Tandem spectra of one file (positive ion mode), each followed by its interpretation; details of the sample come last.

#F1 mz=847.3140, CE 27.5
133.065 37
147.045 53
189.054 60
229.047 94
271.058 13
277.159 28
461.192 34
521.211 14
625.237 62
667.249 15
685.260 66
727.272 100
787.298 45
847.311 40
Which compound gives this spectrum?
C43H52NaO16+; most likely C43H52O16 as [M+Na]+. No structure assigned. (p = 0.96).
Peaks: m/z 133.065 C9H9O+; m/z 147.045 C9H7O2+; m/z 189.054 C11H9O3+; m/z 229.047 C11H10NaO4+; m/z 271.058 C13H12NaO5+; m/z 277.159 C20H21O+; m/z 685.260 C37H42NaO11+; m/z 727.272 C39H44NaO12+; m/z 787.298 C43H47O14+ (loss of H5NaO2); m/z 847.311 C43H52NaO16+ (precursor)

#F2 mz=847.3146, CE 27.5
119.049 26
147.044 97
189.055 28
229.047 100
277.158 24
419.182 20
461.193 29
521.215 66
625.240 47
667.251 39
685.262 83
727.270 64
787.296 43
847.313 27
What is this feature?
C43H52NaO16+; most likely C43H52O16 as [M+Na]+. No structure assigned. (p = 0.94).
Peaks: m/z 119.049 C8H7O+; m/z 147.044 C9H7O2+; m/z 189.055 C11H9O3+; m/z 229.047 C11H10NaO4+; m/z 277.158 C20H21O+; m/z 461.193 C26H30NaO6+; m/z 521.215 C28H34NaO8+; m/z 625.240 C35H38NaO9+; m/z 667.251 C37H40NaO10+; m/z 685.262 C37H42NaO11+; m/z 847.313 C43H52NaO16+ (precursor)

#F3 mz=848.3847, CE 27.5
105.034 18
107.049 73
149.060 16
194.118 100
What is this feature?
The ion is C46H58NO14+. (p = 0.98).
Peaks: m/z 105.034 C7H5O+; m/z 107.049 C7H7O+; m/z 149.060 C9H9O2+; m/z 194.118 C11H16NO2+

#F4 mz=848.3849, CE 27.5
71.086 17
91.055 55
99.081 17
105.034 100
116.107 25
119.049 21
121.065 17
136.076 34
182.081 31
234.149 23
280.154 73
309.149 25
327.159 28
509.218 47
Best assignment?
C46H58NO14+; most likely C46H57NO14 as [M+H]+. No structure assigned. (p = 0.99).
Peaks: m/z 71.086 C5H11+; m/z 91.055 C7H7+; m/z 99.081 C6H11O+; m/z 105.034 C7H5O+; m/z 116.107 C6H14NO+; m/z 119.049 C8H7O+; m/z 121.065 C8H9O+; m/z 136.076 C8H10NO+; m/z 182.081 C9H12NO3+; m/z 234.149 C14H20NO2+; m/z 280.154 C15H22NO4+; m/z 309.149 C20H21O3+; m/z 327.159 C20H23O4+; m/z 509.218 C29H33O8+
Structure candidates for C46H57NO14 [M+H]+, most likely first: Taxol C, CCCCCC(=O)NC(c1ccccc1)C(O)C(=O)OC1CC2(O)C(OC(=O)c3ccccc3)C3C4(OC(C)=O)COC4CC(O)C3(C)C(=O)C(OC(C)=O)C(=C1C)C2(C)C, p=15%; other, p=85%

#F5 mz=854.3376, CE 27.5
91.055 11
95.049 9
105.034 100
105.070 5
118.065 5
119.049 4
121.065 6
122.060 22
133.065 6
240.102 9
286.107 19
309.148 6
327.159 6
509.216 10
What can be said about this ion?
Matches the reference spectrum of Paclitaxel. Formula C47H51NO14, ion [M+H]+, structure CC(=O)OC1C(=O)C2(C)C(O)CC3OCC3(OC(C)=O)C2C(OC(=O)c2ccccc2)C2(O)CC(OC(=O)C(O)C(N=C(O)c3ccccc3)c3ccccc3)C(C)=C1C2(C)C. Could also be Taxol (CC(=O)OC1=C2C(C)C(OC(=O)C(O)C(NC(=O)c3ccccc3)c3ccccc3)CC(O)(C(OC(=O)c3ccccc3)C3C4(OC(C)=O)COC4CC(O)C3(C)C1=O)C2(C)C).
Peaks: m/z 91.055 C7H7+; m/z 95.049 C6H7O+; m/z 105.034 C7H5O+; m/z 105.070 C8H9+; m/z 118.065 C8H8N+; m/z 119.049 C8H7O+; m/z 121.065 C8H9O+; m/z 122.060 C7H8NO+; m/z 133.065 C9H9O+; m/z 240.102 C15H14NO2+; m/z 286.107 C16H16NO4+; m/z 309.148 C20H21O3+; m/z 327.159 C20H23O4+

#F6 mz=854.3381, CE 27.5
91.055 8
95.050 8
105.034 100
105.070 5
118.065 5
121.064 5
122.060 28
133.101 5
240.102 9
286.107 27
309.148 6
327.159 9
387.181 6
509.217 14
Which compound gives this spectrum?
Putatively Paclitaxel (C47H51NO14, [M+H]+): C1(C)=C2C(OC(C)=O)C(=O)C3(C)C(O)CC4OCC4(OC(C)=O)C3C(OC(=O)c3ccccc3)C(O)(CC1OC(=O)C(O)C(N=C(O)c1ccccc1)c1ccccc1)C2(C)C The spectrum does not separate it from Taxol (CC(=O)OC1=C2C(C)C(OC(=O)C(O)C(NC(=O)c3ccccc3)c3ccccc3)CC(O)(C(OC(=O)c3ccccc3)C3C4(OC(C)=O)COC4CC(O)C3(C)C1=O)C2(C)C).
Peaks: m/z 91.055 C7H7+; m/z 95.050 C6H7O+; m/z 105.034 C7H5O+; m/z 105.070 C8H9+; m/z 118.065 C8H8N+; m/z 121.064 C8H9O+; m/z 122.060 C7H8NO+; m/z 133.101 C10H13+; m/z 240.102 C15H14NO2+; m/z 286.107 C16H16NO4+; m/z 309.148 C20H21O3+; m/z 327.159 C20H23O4+; m/z 387.181 C22H27O6+; m/z 509.217 C29H33O8+

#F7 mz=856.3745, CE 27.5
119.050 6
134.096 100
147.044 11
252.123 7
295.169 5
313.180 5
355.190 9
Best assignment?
Unknown.

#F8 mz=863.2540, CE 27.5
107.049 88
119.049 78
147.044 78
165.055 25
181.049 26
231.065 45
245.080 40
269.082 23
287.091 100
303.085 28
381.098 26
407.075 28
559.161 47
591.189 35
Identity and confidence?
C47H43O16+; most likely C47H42O16 as [M+H]+. No structure assigned. (p = 0.95).
Peaks: m/z 107.049 C7H7O+; m/z 119.049 C8H7O+; m/z 147.044 C9H7O2+; m/z 165.055 C9H9O3+; m/z 181.049 C9H9O4+; m/z 231.065 C13H11O4+; m/z 245.080 C14H13O4+; m/z 269.082 C16H13O4+; m/z 287.091 C16H15O5+; m/z 381.098 C21H17O7+; m/z 559.161 C31H27O10+

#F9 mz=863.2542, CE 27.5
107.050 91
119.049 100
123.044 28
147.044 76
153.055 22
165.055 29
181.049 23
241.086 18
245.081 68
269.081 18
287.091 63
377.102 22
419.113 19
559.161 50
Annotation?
C47H43O16+; most likely C47H42O16 as [M+H]+. No structure assigned. (p = 0.96).
Peaks: m/z 107.050 C7H7O+; m/z 119.049 C8H7O+; m/z 123.044 C7H7O2+; m/z 147.044 C9H7O2+; m/z 153.055 C8H9O3+; m/z 165.055 C9H9O3+; m/z 181.049 C9H9O4+; m/z 241.086 C15H13O3+; m/z 245.081 C14H13O4+; m/z 269.081 C16H13O4+; m/z 287.091 C16H15O5+; m/z 377.102 C22H17O6+; m/z 419.113 C24H19O7+; m/z 559.161 C31H27O10+

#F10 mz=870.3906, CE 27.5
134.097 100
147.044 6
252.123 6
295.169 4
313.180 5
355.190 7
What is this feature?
Unknown.

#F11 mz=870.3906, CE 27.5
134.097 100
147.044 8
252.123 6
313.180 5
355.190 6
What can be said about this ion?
No confident match or formula.

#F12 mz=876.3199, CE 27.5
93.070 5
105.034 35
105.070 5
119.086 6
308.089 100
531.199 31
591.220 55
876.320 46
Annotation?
Tentative: Paclitaxel (C47H51NO14, [M+Na]+), c1ccccc1C(N=C(O)c1ccccc1)C(O)C(=O)OC1CC2(O)C(OC(=O)c3ccccc3)C3C4(OC(C)=O)COC4CC(O)C3(C)C(=O)C(OC(C)=O)C(=C1C)C2(C)C, or a close isomer. Could also be Taxol (CC(=O)OC1=C2C(C)C(OC(=O)C(O)C(NC(=O)c3ccccc3)c3ccccc3)CC(O)(C(OC(=O)c3ccccc3)C3C4(OC(C)=O)COC4CC(O)C3(C)C1=O)C2(C)C).
Peaks: m/z 93.070 C7H9+; m/z 105.034 C7H5O+; m/z 105.070 C8H9+; m/z 119.086 C9H11+; m/z 308.089 C16H15NNaO4+; m/z 531.199 C29H32NaO8+; m/z 591.220 C31H36NaO10+; m/z 876.320 C47H51NNaO14+ (precursor)

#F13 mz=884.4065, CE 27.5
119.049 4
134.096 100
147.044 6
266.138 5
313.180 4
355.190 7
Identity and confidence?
Unknown.

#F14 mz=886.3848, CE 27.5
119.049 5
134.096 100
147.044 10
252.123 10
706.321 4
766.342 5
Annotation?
Unassigned.

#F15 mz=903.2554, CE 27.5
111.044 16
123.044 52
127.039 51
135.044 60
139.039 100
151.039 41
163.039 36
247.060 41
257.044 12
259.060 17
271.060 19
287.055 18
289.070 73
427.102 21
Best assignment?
C42H47O22+; most likely C42H46O22 as [M+H]+. No structure assigned. (p = 0.97).
Peaks: m/z 111.044 C6H7O2+; m/z 123.044 C7H7O2+; m/z 127.039 C6H7O3+; m/z 135.044 C8H7O2+; m/z 139.039 C7H7O3+; m/z 151.039 C8H7O3+; m/z 163.039 C9H7O3+; m/z 247.060 C13H11O5+; m/z 257.044 C14H9O5+; m/z 259.060 C14H11O5+; m/z 271.060 C15H11O5+; m/z 287.055 C15H11O6+; m/z 289.070 C15H13O6+; m/z 427.102 C22H19O9+

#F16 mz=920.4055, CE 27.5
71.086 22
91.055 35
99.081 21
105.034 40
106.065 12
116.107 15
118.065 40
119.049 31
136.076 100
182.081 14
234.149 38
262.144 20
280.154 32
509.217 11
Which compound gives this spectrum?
C49H62NO16+; most likely C49H61NO16 as [M+H]+. No structure assigned. (p = 0.96).
Peaks: m/z 71.086 C5H11+; m/z 91.055 C7H7+; m/z 99.081 C6H11O+; m/z 105.034 C7H5O+; m/z 106.065 C7H8N+; m/z 116.107 C6H14NO+; m/z 118.065 C8H8N+; m/z 119.049 C8H7O+; m/z 136.076 C8H10NO+; m/z 182.081 C9H12NO3+; m/z 234.149 C14H20NO2+; m/z 262.144 C15H20NO3+; m/z 280.154 C15H22NO4+; m/z 509.217 C29H33O8+

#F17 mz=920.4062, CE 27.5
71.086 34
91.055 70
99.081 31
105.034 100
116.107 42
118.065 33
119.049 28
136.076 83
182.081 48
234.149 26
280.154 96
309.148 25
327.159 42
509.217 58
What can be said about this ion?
C49H62NO16+; most likely C49H61NO16 as [M+H]+. No structure assigned. Likely class: Prenol lipids. (p = 0.97).
Peaks: m/z 71.086 C5H11+; m/z 91.055 C7H7+; m/z 99.081 C6H11O+; m/z 105.034 C7H5O+; m/z 116.107 C6H14NO+; m/z 118.065 C8H8N+; m/z 119.049 C8H7O+; m/z 136.076 C8H10NO+; m/z 182.081 C9H12NO3+; m/z 234.149 C14H20NO2+; m/z 280.154 C15H22NO4+; m/z 309.148 C20H21O3+; m/z 327.159 C20H23O4+; m/z 509.217 C29H33O8+

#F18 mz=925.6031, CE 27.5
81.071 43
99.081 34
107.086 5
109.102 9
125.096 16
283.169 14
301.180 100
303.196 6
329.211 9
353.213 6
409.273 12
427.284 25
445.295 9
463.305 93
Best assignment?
The ion is C54H85O12+. Likely class: Steroids and steroid derivatives. (p = 0.98).
Peaks: m/z 81.071 C6H9+; m/z 99.081 C6H11O+; m/z 107.086 C8H11+; m/z 109.102 C8H13+; m/z 125.096 C8H13O+; m/z 283.169 C19H23O2+; m/z 301.180 C19H25O3+; m/z 303.196 C19H27O3+; m/z 329.211 C21H29O3+; m/z 409.273 C27H37O3+; m/z 427.284 C27H39O4+; m/z 445.295 C27H41O5+; m/z 463.305 C27H43O6+

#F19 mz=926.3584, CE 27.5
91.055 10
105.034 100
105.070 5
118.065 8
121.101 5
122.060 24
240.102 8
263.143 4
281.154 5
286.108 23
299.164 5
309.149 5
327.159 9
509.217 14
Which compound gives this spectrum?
C50H56NO16+; most likely C50H55NO16 as [M+H]+. No structure assigned. Likely class: Prenol lipids. (p = 0.97).
Peaks: m/z 91.055 C7H7+; m/z 105.034 C7H5O+; m/z 105.070 C8H9+; m/z 118.065 C8H8N+; m/z 121.101 C9H13+; m/z 122.060 C7H8NO+; m/z 240.102 C15H14NO2+; m/z 263.143 C19H19O+; m/z 281.154 C19H21O2+; m/z 286.108 C16H16NO4+; m/z 299.164 C19H23O3+; m/z 309.149 C20H21O3+; m/z 327.159 C20H23O4+; m/z 509.217 C29H33O8+

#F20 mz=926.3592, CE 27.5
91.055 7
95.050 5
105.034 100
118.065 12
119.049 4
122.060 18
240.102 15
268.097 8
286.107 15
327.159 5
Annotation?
C50H56NO16+; most likely C50H55NO16 as [M+H]+. No structure assigned. (p = 0.96).
Peaks: m/z 91.055 C7H7+; m/z 95.050 C6H7O+; m/z 105.034 C7H5O+; m/z 118.065 C8H8N+; m/z 119.049 C8H7O+; m/z 122.060 C7H8NO+; m/z 240.102 C15H14NO2+; m/z 268.097 C16H14NO3+; m/z 286.107 C16H16NO4+; m/z 327.159 C20H23O4+

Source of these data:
Organism listed for the study: Taxus wallichiana var. chinensis
Acquired on: Q Exactive
Project: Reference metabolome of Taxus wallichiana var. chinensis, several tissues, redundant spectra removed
